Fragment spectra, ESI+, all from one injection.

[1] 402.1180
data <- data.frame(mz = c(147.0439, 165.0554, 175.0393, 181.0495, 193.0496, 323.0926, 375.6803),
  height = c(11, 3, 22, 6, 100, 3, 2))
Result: Best ion formula, uncertain: C20H20NO8+. This ion alone may not settle the call. (p = 0.73). Eluted at 212 s.
Annotated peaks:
  193.0496 C10H9O4+
  181.0495 C9H9O4+
  175.0393 C10H7O3+
  147.0439 C9H7O2+

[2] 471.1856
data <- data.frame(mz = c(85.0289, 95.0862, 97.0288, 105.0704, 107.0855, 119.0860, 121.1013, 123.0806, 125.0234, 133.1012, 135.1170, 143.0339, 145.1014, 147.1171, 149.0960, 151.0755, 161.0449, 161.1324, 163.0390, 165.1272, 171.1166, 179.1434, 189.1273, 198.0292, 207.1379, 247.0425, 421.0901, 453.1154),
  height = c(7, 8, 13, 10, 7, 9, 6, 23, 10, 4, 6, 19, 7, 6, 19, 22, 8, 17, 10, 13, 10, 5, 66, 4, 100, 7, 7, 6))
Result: The ion is C22H31O11+. (p = 0.98). Eluted at 216 s.
Annotated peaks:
  207.1379 C13H19O2+
  189.1273 C13H17O+
  179.1434 C12H19O+
  171.1166 C13H15+
  165.1272 C11H17O+
  163.0390 C9H7O3+
  161.1324 C12H17+
  161.0449 C6H9O5+
  151.0755 C9H11O2+
  149.0960 C10H13O+
  147.1171 C11H15+
  145.1014 C11H13+
  143.0339 C6H7O4+
  135.1170 C10H15+
  133.1012 C10H13+
  125.0234 C6H5O3+
  123.0806 C8H11O+
  121.1013 C9H13+
  119.0860 C9H11+
  107.0855 C8H11+
  105.0704 C8H9+
  97.0288 C5H5O2+
  95.0862 C7H11+
  85.0289 C4H5O2+

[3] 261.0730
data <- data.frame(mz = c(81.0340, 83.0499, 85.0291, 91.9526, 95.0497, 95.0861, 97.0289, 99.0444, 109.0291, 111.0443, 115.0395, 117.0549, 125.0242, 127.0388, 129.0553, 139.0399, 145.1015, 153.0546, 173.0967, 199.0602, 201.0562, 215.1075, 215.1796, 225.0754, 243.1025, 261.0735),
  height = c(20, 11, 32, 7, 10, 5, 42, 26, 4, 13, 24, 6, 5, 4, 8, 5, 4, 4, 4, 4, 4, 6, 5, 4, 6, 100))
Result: The ion is C12H14NaO5+. This ion alone may not settle the call. (p = 0.97). Eluted at 225 s.
Annotated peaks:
  261.0735 C12H14NaO5+ precursor
  225.0754 C11H13O5+ loss of CHNa
  199.0602 C9H11O5+ loss of C3H3Na
  153.0546 C8H9O3+ loss of C4H5NaO2
  139.0399 C7H7O3+ loss of C5H7NaO2
  129.0553 C6H9O3+ loss of C6H5NaO2
  127.0388 C6H7O3+ loss of C6H7NaO2
  125.0242 C6H5O3+ loss of C6H9NaO2
  117.0549 C5H9O3+ loss of C7H5NaO2
  115.0395 C5H7O3+ loss of C7H7NaO2
  111.0443 C6H7O2+ loss of C6H7NaO3
  109.0291 C6H5O2+ loss of C6H9NaO3
  99.0444 C5H7O2+ loss of C7H7NaO3
  97.0289 C5H5O2+ loss of C7H9NaO3
  95.0861 C7H11+ loss of C5H3NaO5
  95.0497 C6H7O+ loss of C6H7NaO4
  85.0291 C4H5O2+ loss of C8H9NaO3
  83.0499 C5H7O+ loss of C7H7NaO4
  81.0340 C5H5O+ loss of C7H9NaO4

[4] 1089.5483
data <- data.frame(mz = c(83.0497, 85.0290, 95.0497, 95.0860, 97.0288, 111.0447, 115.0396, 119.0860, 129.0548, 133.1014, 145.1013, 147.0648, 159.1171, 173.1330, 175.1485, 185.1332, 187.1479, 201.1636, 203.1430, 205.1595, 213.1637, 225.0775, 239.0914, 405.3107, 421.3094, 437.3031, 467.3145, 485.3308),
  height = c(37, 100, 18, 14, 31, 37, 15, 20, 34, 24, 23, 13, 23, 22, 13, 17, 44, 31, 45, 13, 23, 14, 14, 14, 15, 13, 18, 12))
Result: The ion is C53H85O23+. (p = 0.99). Eluted at 226 s.
Annotated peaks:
  421.3094 C29H41O2+
  239.0914 C12H15O5+
  213.1637 C16H21+
  205.1595 C14H21O+
  203.1430 C14H19O+
  201.1636 C15H21+
  187.1479 C14H19+
  185.1332 C14H17+
  175.1485 C13H19+
  173.1330 C13H17+
  159.1171 C12H15+
  147.0648 C6H11O4+
  145.1013 C11H13+
  133.1014 C10H13+
  129.0548 C6H9O3+
  119.0860 C9H11+
  115.0396 C5H7O3+
  111.0447 C6H7O2+
  97.0288 C5H5O2+
  95.0860 C7H11+
  95.0497 C6H7O+
  85.0290 C4H5O2+
  83.0497 C5H7O+

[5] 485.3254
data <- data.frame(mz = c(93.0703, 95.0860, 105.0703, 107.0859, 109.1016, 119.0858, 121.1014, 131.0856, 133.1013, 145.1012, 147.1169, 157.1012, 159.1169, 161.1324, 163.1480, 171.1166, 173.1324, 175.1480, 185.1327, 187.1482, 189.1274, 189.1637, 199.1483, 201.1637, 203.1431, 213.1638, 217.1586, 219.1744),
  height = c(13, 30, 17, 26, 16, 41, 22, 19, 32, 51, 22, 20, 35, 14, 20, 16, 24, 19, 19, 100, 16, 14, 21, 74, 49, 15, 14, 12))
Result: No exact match. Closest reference: Asiatic Acid, CC1CCC2(C(=O)O)CCC3(C)C(=CCC4C5(C)CC(O)C(O)C(C)(CO)C5CCC43C)C2C1C ([M+H-H2O]+ 471.3469), shifted by +13.9793 (+O -H2). That gives C30H45O5+. Likely change: CH2 oxidized to a carbonyl. The scaffold is a hypothesis. Eluted at 230 s.
Annotated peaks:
  219.1744 C15H23O+
  217.1586 C15H21O+
  213.1638 C16H21+
  203.1431 C14H19O+
  201.1637 C15H21+
  199.1483 C15H19+
  189.1637 C14H21+
  189.1274 C13H17O+
  187.1482 C14H19+
  175.1480 C13H19+
  173.1324 C13H17+
  171.1166 C13H15+
  163.1480 C12H19+
  161.1324 C12H17+
  159.1169 C12H15+
  157.1012 C12H13+
  147.1169 C11H15+
  145.1012 C11H13+
  133.1013 C10H13+
  131.0856 C10H11+
  121.1014 C9H13+
  119.0858 C9H11+
  109.1016 C8H13+
  107.0859 C8H11+
  105.0703 C8H9+
  95.0860 C7H11+
  93.0703 C7H9+

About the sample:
Organism: Stachytarpheta cayennensis
Instrument: Q Exactive
Preparation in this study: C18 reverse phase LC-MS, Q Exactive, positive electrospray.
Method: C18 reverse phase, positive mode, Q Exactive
Extract: methanol-water (4:1)
Latitude and longitude as deposited: 21.63 N, 158.05 W
Material: plant
Study: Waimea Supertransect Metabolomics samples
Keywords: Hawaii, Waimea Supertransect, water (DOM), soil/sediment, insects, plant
